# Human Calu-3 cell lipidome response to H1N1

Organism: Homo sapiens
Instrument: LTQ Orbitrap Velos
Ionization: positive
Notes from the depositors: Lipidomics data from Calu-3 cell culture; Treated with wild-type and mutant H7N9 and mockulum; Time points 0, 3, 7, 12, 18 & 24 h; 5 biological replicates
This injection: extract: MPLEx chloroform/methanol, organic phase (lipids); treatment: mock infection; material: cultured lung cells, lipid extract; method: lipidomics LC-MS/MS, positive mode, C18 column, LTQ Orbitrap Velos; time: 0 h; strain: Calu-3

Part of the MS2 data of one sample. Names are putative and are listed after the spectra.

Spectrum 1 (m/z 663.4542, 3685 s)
(383.1408, 10) "C22H24O4P+"; (439.2032, 47) "C26H32O4P+"; (495.2658, 100) "C30H40O4P+"; (551.3279, 16) "C34H48O4P+"
Spectrum 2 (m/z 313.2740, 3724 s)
(95.0857, 11) "C7H11+"; (97.1013, 3) "C7H13+"; (103.0754, 2) "C5H11O2+"; (109.1013, 8) "C8H13+";
(111.1168, 1) "C8H15+"; (117.0909, 1) "C6H13O2+"; (123.1169, 4) "C9H15+"; (125.1326, 1) "C9H17+";
(135.1167, 1) "C10H15+"; (137.1324, 2) "C10H17+"; (151.1480, 1) "C11H19+"; (165.1628, 1);
(221.2256, 1) "C16H29+"; (239.2366, 4) "C16H31O+"; (257.2474, 12) "C16H33O2+"; (313.2734, 100) "C19H37O3+ precursor"
Spectrum 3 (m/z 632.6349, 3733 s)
(252.2687, 12) "C17H34N+"; (264.2687, 100) "C18H34N+"; (282.2792, 21) "C18H36NO+"; (632.6381, 4) "C42H82NO2+ precursor"
Spectrum 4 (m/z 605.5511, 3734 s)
(93.0700, 7) "C7H9+"; (95.0857, 64) "C7H11+"; (97.1013, 36) "C7H13+"; (99.0802, 2);
(107.0858, 7) "C8H11+"; (109.1013, 52) "C8H13+"; (111.1169, 17) "C8H15+"; (121.1013, 22) "C9H13+";
(123.1169, 24) "C9H15+"; (125.1324, 4) "C9H17+"; (135.1169, 20) "C10H15+"; (137.1324, 11) "C10H17+";
(139.1119, 2); (149.1325, 12) "C11H17+"; (153.1274, 3) "C10H17O+"; (163.1481, 4) "C12H19+";
(165.1637, 4) "C12H21+"; (179.1795, 3); (239.2368, 5) "C16H31O+"; (247.2419, 7) "C18H31+";
(265.2523, 14) "C18H33O+"; (267.2684, 5) "C18H35O+"; (275.2730, 4) "C20H35+"; (279.1146, 3);
(293.2836, 9) "C20H37O+"; (605.5490, 100) "C39H73O4+ precursor"
Spectrum 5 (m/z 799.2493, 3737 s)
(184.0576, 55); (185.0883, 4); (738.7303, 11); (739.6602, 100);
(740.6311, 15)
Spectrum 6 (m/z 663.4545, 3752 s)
(439.2029, 18) "C26H32O4P+"; (495.2656, 100) "C30H40O4P+"; (551.3280, 51) "C34H48O4P+"; (607.3901, 10) "C38H56O4P+"
Spectrum 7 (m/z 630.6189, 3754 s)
(252.2687, 12) "C17H34N+"; (264.2686, 100) "C18H34N+"; (282.2791, 19) "C18H36NO+"
Spectrum 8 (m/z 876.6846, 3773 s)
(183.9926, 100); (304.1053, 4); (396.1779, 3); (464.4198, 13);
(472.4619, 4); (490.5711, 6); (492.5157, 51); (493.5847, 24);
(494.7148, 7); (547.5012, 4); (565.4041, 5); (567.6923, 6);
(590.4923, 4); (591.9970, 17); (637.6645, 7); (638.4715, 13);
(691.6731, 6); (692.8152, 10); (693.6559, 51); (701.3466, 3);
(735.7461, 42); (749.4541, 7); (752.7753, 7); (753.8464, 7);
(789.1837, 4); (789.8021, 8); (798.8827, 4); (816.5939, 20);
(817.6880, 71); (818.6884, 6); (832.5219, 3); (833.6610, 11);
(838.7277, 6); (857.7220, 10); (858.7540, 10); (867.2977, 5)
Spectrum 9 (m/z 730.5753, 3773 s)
(93.0699, 4); (95.0856, 16) "C7H11+"; (97.1013, 10) "C7H13+"; (107.0857, 4) "C8H11+";
(109.1013, 11) "C8H13+"; (111.0806, 3); (111.1169, 6) "C8H15+"; (121.1013, 13) "C9H13+";
(123.1169, 5) "C9H15+"; (135.1169, 13) "C10H15+"; (149.1325, 7) "C11H17+"; (184.0731, 44) "C5H15NO4P+";
(247.2419, 4); (265.2526, 5) "C18H33O+"; (266.2844, 8) "C18H36N+"; (294.3157, 27) "C20H40N+";
(339.2892, 100) "C21H39O3+"; (364.2601, 5) "C18H39NO4P+"; (367.3207, 26) "C23H43O3+"; (392.2923, 16) "C20H43NO4P+"
Spectrum 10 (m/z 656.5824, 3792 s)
(95.0857, 19) "C7H11+"; (109.1013, 17) "C8H13+"; (123.1168, 4) "C9H15+"; (155.1430, 3);
(183.1740, 19) "C12H23O+"; (411.3469, 18) "C25H47O4+"; (439.3780, 100) "C27H51O4+"; (467.4088, 17) "C29H55O4+"
Spectrum 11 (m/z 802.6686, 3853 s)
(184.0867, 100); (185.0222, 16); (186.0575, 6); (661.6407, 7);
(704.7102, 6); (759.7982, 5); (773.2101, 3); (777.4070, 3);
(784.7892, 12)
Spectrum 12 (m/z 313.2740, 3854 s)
(91.0543, 1); (95.0857, 16) "C7H11+"; (97.1013, 5) "C7H13+"; (101.0599, 1);
(103.0754, 2) "C5H11O2+"; (109.1013, 11) "C8H13+"; (111.0443, 1) "C6H7O2+"; (111.1169, 2) "C8H15+";
(117.0913, 1) "C6H13O2+"; (123.1169, 5) "C9H15+"; (125.1329, 1) "C9H17+"; (131.1067, 1);
(135.1168, 1); (137.1324, 3) "C10H17+"; (139.1113, 1); (145.1217, 1);
(151.1481, 1) "C11H19+"; (165.1636, 1) "C12H21+"; (173.1531, 1); (221.2245, 1);
(239.2365, 5) "C16H31O+"; (257.2475, 16) "C16H33O2+"; (313.2735, 100) "C19H37O3+ precursor"

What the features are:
1 (663.4542): C42H63O4P, seen as [M+H]+. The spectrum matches Tris(2,4-di-tert-butylphenyl)phosphate, CC(C)(C)c1ccc(OP(=O)(Oc2ccc(C(C)(C)C)cc2C(C)(C)C)Oc2ccc(C(C)(C)C)cc2C(C)(C)C)c(C(C)(C)C)c1 (MSI level 2). A positional isomer or stereoisomer could give the same spectrum.
2 (313.2740): The ion is C19H37O3+. Likely class: Glycerolipids.
3 (632.6349): Fragments are those of a ceramide. Mass fits Cer 18:1;O2/24:0, C42H83NO3, as [M+H-H2O]+.
4 (605.5511): Ion C39H73O4+, likely [M+H-H2O]+ of C39H74O5; structure open. Likely class: Glycerolipids.
5 (799.2493): No confident match or formula.
6 (663.4545): Tris(2,4-di-tert-butylphenyl)phosphate, C42H63O4P, [M+H]+, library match (level 2). SMILES CC(C)(C)c1ccc(OP(=O)(Oc2ccc(C(C)(C)C)cc2C(C)(C)C)Oc2ccc(C(C)(C)C)cc2C(C)(C)C)c(C(C)(C)C)c1
7 (630.6189): Ion C42H80NO2+, likely [M+H-H2O]+ of C42H81NO3; structure open. Likely class: Sphingolipids.
8 (876.6846): No annotation.
9 (730.5753): The ion is C41H81NO7P+. Likely class: Glycerophospholipids.
10 (656.5824): [M+NH4]+ of TG 36:0, C39H74O6 (rule-based lipid annotation).
11 (802.6686): No confident match or formula.
12 (313.2740): The ion is C19H37O3+. Likely class: Glycerolipids.
